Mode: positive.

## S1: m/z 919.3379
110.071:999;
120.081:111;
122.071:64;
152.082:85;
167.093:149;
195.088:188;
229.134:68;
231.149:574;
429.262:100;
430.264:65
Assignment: Unknown. Eluted at 214 s.

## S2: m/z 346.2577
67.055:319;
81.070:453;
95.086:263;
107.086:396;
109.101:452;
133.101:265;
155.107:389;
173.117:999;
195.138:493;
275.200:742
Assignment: Ion C18H36NO5+, likely [M+NH4]+ of C18H32O5; structure open. Class: Fatty Acyls. Eluted at 215 s.
Peak formulas, by exact mass: 67.055: C5H7+; 81.070: C6H9+; 95.086: C7H11+; 107.086: C8H11+; 109.101: C8H13+; 133.101: C10H13+; 155.107: C9H15O2+; 173.117: C9H17O3+; 275.200: C18H27O2+ loss of H9NO3

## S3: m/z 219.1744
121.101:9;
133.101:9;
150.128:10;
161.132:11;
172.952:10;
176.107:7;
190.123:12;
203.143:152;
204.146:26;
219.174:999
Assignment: Ion C15H23O+, likely [M+H]+ of C15H22O; structure open. Eluted at 208 s.
Peak formulas, by exact mass: 121.101: C9H13+ loss of C6H10O; 133.101: C10H13+ loss of C5H10O; 161.132: C12H17+ loss of C3H6O; 203.143: C14H19O+ loss of CH4; 219.174: C15H23O+ (precursor)
Possible structures for C15H22O [M+H]+ (probability): 3,5-Di-tert-butylbenzaldehyde, CC(C)(C)c1cc(C=O)cc(C(C)(C)C)c1 0.27; none of these 0.73

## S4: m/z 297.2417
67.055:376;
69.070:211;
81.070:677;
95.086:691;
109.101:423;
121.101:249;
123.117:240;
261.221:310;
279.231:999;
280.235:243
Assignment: Composition C18H33O3+; not identified further. Eluted at 223 s.
Peak formulas, by exact mass: 67.055: C5H7+; 69.070: C5H9+; 81.070: C6H9+; 95.086: C7H11+; 109.101: C8H13+; 121.101: C9H13+; 123.117: C9H15+; 261.221: C18H29O+ loss of 2 H2O; 279.231: C18H31O2+ loss of H2O

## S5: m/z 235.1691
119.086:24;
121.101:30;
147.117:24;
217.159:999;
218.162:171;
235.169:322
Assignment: Composition C15H23O2+; not identified further. Eluted at 221 s.
Peak formulas, by exact mass: 217.159: C15H21O+ loss of H2O; 235.169: C15H23O2+ (precursor)

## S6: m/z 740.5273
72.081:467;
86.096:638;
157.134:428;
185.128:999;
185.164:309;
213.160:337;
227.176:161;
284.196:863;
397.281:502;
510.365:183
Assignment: Ion C37H70N7O8+, likely [M+H]+ of C37H69N7O8; structure open. Class: Carboxylic acids and derivatives. Eluted at 214 s.
Peak formulas, by exact mass: 72.081: C4H10N+; 86.096: C5H12N+; 157.134: C8H17N2O+; 185.128: C9H17N2O2+; 185.164: C10H21N2O+; 213.160: C11H21N2O2+; 227.176: C12H23N2O2+; 284.196: C14H26N3O3+; 510.365: C26H48N5O5+

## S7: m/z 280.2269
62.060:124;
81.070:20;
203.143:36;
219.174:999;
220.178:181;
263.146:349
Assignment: Ion C17H30NO2+, likely [M+H]+ of C17H29NO2; structure open. Class: Benzene and substituted derivatives. Eluted at 209 s.
Peak formulas, by exact mass: 62.060: C2H8NO+; 219.174: C15H23O+ loss of C2H7NO
Possible structures for C17H29NO2 [M+H]+ (probability): 2,6-ditert-butyl-4-[(2-hydroxyethylamino)methyl]phenol, CC(C)(C)c1cc(CNCCO)cc(C(C)(C)C)c1O 0.35; none of these 0.65

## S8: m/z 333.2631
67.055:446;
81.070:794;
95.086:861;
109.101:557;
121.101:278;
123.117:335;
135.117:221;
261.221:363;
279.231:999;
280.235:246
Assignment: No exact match. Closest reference: 13,14-dihydro Prostaglandin F1-alpha, CCCCCC(O)CCC1C(O)CC(O)C1CCCCCCC(=O)O ([M+H]+ 359.2792), shifted by -26.0157 (-C2H2). Ion C18H37O5+, neutral C18H36O5. Suggests C2H2 fewer. The formula is firmer than the structure. Eluted at 223 s.
Peak formulas, by exact mass: 67.055: C5H7+; 81.070: C6H9+; 95.086: C7H11+; 109.101: C8H13+; 121.101: C9H13+; 123.117: C9H15+; 135.117: C10H15+; 261.221: C18H29O+ loss of H8O4; 279.231: C18H31O2+ loss of 3 H2O

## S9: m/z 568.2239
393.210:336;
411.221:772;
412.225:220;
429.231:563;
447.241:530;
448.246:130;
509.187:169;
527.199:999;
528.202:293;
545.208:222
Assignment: Unknown. Eluted at 223 s.

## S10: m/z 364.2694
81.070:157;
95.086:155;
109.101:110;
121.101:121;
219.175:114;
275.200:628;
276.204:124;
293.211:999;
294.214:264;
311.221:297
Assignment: Ion C18H38NO6+, likely [M+NH4]+ of C18H34O6; structure open. Eluted at 221 s.
Peak formulas, by exact mass: 81.070: C6H9+; 95.086: C7H11+; 109.101: C8H13+; 121.101: C9H13+; 219.175: C15H23O+; 275.200: C18H27O2+ loss of H11NO4; 293.211: C18H29O3+ loss of H9NO3; 311.221: C18H31O4+ loss of 2 H2O + NH3
Possible structures for C18H34O6 [M+NH4]+ (probability): Phloionic acid, O=C(O)CCCCCCCC(O)C(O)CCCCCCCC(=O)O 0.46; none of these 0.54

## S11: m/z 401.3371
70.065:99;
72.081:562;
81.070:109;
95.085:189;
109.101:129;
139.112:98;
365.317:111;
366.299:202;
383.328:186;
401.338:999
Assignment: Ion C22H45N2O4+, likely [M+H]+ of C22H44N2O4; structure open. Eluted at 216 s.
Peak formulas, by exact mass: 70.065: C4H8N+; 72.081: C4H10N+; 81.070: C6H9+; 95.085: C7H11+; 109.101: C8H13+; 139.112: C9H15O+; 365.317: C22H41N2O2+ loss of 2 H2O; 366.299: C22H40NO3+ loss of H2O + NH3; 383.328: C22H43N2O3+ loss of H2O; 401.338: C22H45N2O4+ (precursor)

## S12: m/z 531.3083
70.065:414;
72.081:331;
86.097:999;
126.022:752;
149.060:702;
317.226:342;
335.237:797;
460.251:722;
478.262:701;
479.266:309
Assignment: Ion C26H47N2O7S+, likely [M+NH4]+ of C26H43NO7S; structure open. Class: Steroids and steroid derivatives. Eluted at 209 s.
Peak formulas, by exact mass: 70.065: C4H8N+; 72.081: C4H10N+; 86.097: C5H12N+; 126.022: C2H8NO3S+; 149.060: C9H9O2+; 460.251: C26H38NO4S+ loss of H9NO3; 478.262: C26H40NO5S+ loss of 2 H2O + NH3
Possible structures for C26H43NO7S [M+NH4]+ (probability): 7-oxo-taurodeoxycholate, CC(CCC(=O)NCCS(=O)(=O)O)C1CCC2C3C(=O)CC4CC(O)CCC4(C)C3CC(O)C12C 0.39; none of these 0.61

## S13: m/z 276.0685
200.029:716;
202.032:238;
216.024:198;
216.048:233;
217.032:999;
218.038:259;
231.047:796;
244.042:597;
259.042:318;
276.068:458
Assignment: Composition C14H14NO3S+; not identified further. Eluted at 217 s.
Peak formulas, by exact mass: 200.029: C12H8OS+•; 216.024: C12H8O2S+•; 216.048: C12H10NOS+ loss of C2H4O2; 217.032: C12H9O2S+ loss of C2H5NO; 231.047: C13H11O2S+ loss of CH3NO; 244.042: C13H10NO2S+ loss of CH4O; 259.042: C14H11O3S+ loss of NH3; 276.068: C14H14NO3S+ (precursor)

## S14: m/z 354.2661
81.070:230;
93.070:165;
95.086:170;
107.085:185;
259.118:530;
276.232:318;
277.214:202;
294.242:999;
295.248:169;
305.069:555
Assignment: Composition C20H36NO4+; not identified further. Eluted at 212 s.
Peak formulas, by exact mass: 81.070: C6H9+; 93.070: C7H9+; 95.086: C7H11+; 107.085: C8H11+; 276.232: C18H30NO+ loss of C2H6O3; 294.242: C18H32NO2+ loss of C2H4O2

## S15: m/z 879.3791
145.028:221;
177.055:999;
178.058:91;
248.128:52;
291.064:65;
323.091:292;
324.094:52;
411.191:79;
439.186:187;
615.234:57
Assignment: No annotation. Eluted at 210 s.

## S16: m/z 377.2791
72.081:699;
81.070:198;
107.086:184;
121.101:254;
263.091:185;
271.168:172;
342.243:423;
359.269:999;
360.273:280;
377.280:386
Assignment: Ion C22H37N2O3+, likely [M+H]+ of C22H36N2O3; structure open. Eluted at 219 s.
Peak formulas, by exact mass: 72.081: C4H10N+; 81.070: C6H9+; 107.086: C8H11+; 121.101: C9H13+; 342.243: C22H32NO2+ loss of H2O + NH3; 359.269: C22H35N2O2+ loss of H2O; 377.280: C22H37N2O3+ (precursor)

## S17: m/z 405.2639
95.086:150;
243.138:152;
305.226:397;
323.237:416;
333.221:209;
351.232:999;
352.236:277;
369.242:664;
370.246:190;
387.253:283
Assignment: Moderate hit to 3a-7,12-diketo-cholanic-acid, CC(CCC(=O)O)C1CCC2C3C(=O)CC4CC(O)CCC4(C)C3CC(=O)C12C; C24H36O5 as [M+H]+. The formula is firmer than the structure. Eluted at 224 s.
Peak formulas, by exact mass: 95.086: C7H11+; 243.138: C16H19O2+; 305.226: C23H29+; 323.237: C23H31O+ loss of CH6O4; 333.221: C24H29O+ loss of H8O4; 351.232: C24H31O2+ loss of 3 H2O; 369.242: C24H33O3+ loss of 2 H2O; 387.253: C24H35O4+ loss of H2O

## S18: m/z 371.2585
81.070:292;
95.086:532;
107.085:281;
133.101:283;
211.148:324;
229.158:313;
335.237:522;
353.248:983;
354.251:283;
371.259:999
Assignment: Precursor ion composition C24H35O3+; no structure assigned. Eluted at 211 s.
Peak formulas, by exact mass: 81.070: C6H9+; 95.086: C7H11+; 107.085: C8H11+; 133.101: C10H13+; 211.148: C16H19+; 229.158: C16H21O+; 335.237: C24H31O+ loss of 2 H2O; 353.248: C24H33O2+ loss of H2O; 371.259: C24H35O3+ (precursor)

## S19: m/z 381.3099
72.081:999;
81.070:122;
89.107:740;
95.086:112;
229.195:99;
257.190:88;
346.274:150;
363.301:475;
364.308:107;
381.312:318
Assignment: Composition C22H41N2O3+; not identified further. Eluted at 211 s.
Peak formulas, by exact mass: 72.081: C4H10N+; 81.070: C6H9+; 89.107: C4H13N2+; 95.086: C7H11+; 346.274: C22H36NO2+ loss of H2O + NH3; 363.301: C22H39N2O2+ loss of H2O; 364.308: C22H40N2O2+•; 381.312: C22H41N2O3+ (precursor)

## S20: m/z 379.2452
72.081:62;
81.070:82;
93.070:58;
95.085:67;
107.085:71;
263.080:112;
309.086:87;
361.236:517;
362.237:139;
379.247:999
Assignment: Composition C20H36NaO5+; not identified further. Eluted at 222 s.
Peak formulas, by exact mass: 81.070: C6H9+; 93.070: C7H9+; 95.085: C7H11+; 107.085: C8H11+; 361.236: C20H34NaO4+ loss of H2O; 379.247: C20H36NaO5+ (precursor)
Possible structures for C20H36O5 [M+Na]+ (probability): PGF1alpha (LMFA03010137), CCCCCC(O)C=CC1C(O)CC(O)C1CCCCCCC(=O)O 0.22; 13,14-dihydro Prostaglandin E1, CCCCCC(O)CCC1C(O)CC(=O)C1CCCCCCC(=O)O 0.04; none of these 0.74

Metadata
Sample origin: Mus musculus
MS platform: Q Exactive
Study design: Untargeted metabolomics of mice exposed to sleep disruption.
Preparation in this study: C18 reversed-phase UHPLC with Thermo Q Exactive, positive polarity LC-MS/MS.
Strain: C57BL/6N
Treatment: sleep disruption (group not specified)
Method: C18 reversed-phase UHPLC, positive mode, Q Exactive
Title: ONR MouseStudy
Accession: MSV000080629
